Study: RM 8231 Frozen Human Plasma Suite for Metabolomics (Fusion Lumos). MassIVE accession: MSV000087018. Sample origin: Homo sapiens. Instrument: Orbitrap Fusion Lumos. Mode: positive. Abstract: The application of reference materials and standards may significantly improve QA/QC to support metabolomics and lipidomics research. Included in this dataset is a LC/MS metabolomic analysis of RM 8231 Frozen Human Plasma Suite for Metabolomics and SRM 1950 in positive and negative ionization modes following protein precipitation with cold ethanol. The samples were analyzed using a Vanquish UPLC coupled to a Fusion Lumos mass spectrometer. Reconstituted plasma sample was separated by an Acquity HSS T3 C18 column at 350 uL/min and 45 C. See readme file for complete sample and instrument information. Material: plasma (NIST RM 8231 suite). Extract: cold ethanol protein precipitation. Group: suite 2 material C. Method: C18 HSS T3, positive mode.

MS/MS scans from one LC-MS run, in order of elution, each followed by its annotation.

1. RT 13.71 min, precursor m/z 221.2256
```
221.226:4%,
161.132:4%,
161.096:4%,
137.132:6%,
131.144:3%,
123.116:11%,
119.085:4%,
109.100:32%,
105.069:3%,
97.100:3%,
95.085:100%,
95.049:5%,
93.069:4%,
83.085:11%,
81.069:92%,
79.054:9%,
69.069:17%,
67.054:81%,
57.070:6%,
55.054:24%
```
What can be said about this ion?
Composition C16H29+; not identified further. (p = 1.00)

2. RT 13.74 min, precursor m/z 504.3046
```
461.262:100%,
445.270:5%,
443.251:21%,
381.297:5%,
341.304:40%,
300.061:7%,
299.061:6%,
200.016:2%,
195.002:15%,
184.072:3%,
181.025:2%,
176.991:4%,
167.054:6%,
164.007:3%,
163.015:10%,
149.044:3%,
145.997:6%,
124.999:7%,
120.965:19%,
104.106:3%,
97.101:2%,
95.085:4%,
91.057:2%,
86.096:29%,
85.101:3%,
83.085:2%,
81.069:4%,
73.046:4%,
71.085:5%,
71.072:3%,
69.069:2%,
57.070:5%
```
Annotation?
Tentative: LPE 18:0 (C23H48NO7P, [M+Na]+). Compound class: lysophosphatidylethanolamine.

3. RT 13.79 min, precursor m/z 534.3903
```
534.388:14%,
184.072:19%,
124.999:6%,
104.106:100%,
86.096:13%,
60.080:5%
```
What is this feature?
Composition C28H57NO6P+; not identified further. Likely class: Glycerophospholipids. (p = 0.99)

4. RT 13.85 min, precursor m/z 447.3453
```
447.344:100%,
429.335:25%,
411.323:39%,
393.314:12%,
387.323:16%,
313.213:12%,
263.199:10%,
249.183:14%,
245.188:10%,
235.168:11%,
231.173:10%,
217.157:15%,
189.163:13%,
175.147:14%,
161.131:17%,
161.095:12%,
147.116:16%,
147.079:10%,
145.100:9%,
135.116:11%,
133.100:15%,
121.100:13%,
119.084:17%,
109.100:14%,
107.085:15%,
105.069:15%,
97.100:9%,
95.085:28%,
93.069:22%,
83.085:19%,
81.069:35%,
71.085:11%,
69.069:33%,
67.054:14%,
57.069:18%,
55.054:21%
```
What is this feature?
Composition C28H47O4+; not identified further. (p = 0.97)

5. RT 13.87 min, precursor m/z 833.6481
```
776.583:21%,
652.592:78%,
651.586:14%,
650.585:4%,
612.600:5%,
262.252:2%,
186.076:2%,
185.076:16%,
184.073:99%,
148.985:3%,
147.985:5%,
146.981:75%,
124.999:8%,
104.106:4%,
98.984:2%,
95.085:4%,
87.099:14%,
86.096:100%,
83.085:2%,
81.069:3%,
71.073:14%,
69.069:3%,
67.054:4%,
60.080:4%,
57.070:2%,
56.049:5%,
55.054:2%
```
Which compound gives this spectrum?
Fragments: 146.981 C2H5NaO4P+, 86.096 C5H12N+, 56.049 C3H6N+. Composition C47H91N2NaO6P+; not identified further. (p = 0.92)

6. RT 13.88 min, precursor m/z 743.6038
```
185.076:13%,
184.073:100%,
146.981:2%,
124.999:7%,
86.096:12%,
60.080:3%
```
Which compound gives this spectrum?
Fragments: 184.073 C5H15NO4P+, 124.999 C2H6O4P+, 86.096 C5H12N+. Lipid SM 37:2;O2 (C42H83N2O6P, [M+H]+); chains and positions are not fixed. (p = 0.98)

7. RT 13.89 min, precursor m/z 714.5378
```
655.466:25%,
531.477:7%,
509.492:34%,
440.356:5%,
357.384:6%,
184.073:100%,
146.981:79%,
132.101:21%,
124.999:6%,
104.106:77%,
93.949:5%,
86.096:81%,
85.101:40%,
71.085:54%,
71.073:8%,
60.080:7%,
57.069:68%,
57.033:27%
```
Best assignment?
Composition C38H78NNaO7P+; not identified further. Likely class: Glycerophospholipids. This ion alone may not settle the call. (p = 0.91)

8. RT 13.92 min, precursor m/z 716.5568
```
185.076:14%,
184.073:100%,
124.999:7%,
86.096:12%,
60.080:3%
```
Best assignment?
ether phosphatidylcholine; PC O-32:2; C40H78NO7P; [M+H]+.

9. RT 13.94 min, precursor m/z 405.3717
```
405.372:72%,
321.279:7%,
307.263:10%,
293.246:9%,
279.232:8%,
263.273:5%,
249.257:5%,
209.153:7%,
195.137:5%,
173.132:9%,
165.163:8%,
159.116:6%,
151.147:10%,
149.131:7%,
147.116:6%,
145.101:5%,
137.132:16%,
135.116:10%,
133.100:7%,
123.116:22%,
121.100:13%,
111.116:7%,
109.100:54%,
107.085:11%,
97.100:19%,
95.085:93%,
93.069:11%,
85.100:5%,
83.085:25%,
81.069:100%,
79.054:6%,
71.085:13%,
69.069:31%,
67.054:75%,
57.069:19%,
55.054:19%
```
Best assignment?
Fragment formulas: 109.100 C8H13+, 95.085 C7H11+, 81.069 C6H9+, 67.054 C5H7+. Composition C27H49O2+; not identified further. Likely class: Fatty Acyls. (p = 0.92)

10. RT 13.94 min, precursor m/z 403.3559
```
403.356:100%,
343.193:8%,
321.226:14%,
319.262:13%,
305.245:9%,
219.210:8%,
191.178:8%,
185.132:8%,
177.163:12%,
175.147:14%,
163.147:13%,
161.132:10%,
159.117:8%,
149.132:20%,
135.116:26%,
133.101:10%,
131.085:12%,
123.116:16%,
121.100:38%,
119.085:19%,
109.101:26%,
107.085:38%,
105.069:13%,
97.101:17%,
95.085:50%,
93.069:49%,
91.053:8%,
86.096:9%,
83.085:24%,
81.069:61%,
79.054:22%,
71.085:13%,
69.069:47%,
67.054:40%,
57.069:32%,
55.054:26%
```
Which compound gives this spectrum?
The ion is best explained as C27H47O2+.

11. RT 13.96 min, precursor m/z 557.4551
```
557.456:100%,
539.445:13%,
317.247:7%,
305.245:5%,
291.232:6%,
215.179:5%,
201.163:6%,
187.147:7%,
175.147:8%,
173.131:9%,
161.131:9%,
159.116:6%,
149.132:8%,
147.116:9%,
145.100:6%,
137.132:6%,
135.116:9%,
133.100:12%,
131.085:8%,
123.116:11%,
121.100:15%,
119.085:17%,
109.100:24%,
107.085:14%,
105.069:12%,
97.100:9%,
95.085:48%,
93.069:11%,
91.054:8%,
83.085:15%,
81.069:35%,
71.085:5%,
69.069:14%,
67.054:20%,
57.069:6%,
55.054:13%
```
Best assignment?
Assigned ions: 95.085 C7H11+, 81.069 C6H9+. Composition C36H61O4+; not identified further. Likely class: Fatty Acyls. (p = 1.00)

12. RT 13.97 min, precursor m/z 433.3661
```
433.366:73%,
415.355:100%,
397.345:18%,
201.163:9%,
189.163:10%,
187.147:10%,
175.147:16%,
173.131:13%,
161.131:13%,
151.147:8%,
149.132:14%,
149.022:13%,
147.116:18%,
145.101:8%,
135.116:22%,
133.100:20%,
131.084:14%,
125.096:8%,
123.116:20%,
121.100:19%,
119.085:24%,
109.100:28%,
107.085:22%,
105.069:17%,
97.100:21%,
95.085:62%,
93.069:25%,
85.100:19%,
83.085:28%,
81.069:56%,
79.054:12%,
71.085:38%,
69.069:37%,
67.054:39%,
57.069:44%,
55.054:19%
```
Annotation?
Composition C28H49O3+; not identified further. (p = 0.99)

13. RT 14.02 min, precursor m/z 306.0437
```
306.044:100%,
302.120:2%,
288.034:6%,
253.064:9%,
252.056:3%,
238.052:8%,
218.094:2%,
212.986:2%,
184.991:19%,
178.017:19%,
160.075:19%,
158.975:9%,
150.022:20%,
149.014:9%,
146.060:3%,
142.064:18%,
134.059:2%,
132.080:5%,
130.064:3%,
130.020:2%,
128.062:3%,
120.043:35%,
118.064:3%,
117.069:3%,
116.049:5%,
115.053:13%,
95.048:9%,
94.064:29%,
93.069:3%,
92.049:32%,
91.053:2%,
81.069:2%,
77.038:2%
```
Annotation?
Likely formula C16H13Cl2NO ([M+H]+, ion C16H14Cl2NO+). (p = 0.98)

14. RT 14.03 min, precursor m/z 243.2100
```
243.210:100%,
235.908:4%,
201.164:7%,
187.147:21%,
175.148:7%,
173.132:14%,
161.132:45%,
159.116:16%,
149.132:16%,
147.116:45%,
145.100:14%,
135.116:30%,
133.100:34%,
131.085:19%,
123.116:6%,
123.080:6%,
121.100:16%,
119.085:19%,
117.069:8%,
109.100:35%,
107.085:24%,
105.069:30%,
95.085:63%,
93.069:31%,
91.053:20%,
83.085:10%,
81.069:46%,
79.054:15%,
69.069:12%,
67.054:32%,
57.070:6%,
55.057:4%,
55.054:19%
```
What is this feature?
Fragments: 95.085 C7H11+, 81.069 C6H9+. Composition C18H27+; not identified further. (p = 1.00)

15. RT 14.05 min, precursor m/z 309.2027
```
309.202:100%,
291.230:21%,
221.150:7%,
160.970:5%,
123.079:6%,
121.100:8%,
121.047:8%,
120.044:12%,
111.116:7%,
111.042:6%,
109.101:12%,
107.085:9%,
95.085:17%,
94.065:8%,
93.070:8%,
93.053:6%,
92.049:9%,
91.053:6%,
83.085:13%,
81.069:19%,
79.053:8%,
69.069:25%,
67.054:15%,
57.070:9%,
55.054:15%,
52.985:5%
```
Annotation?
Likely formula C16H30O4 ([M+Na]+, ion C16H30NaO4+). (p = 0.91)

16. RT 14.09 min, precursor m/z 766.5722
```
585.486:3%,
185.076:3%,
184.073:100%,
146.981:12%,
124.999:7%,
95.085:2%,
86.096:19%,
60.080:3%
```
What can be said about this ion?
Composition C44H81NO7P+; not identified further. Likely class: Glycerophospholipids. (p = 0.99)

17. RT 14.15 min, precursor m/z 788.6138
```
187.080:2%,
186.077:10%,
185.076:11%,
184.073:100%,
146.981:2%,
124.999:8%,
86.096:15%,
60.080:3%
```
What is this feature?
Main product ions: 184.073 C5H15NO4P+, 124.999 C2H6O4P+, 86.096 C5H12N+. Lipid PC 36:1 (C44H86NO8P, [M+H]+); chains and positions are not fixed. (p = 0.96)

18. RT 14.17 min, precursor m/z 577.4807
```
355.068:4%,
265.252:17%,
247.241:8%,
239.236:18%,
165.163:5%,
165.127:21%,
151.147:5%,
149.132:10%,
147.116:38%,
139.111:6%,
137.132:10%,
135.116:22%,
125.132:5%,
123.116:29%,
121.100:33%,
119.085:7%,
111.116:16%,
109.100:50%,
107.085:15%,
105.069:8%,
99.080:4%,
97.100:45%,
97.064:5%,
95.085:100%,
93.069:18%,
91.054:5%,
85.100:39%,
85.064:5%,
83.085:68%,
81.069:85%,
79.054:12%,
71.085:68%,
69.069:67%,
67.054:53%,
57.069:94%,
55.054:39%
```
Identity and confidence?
Composition C36H65O5+; not identified further. Likely class: Glycerolipids. (p = 0.92)
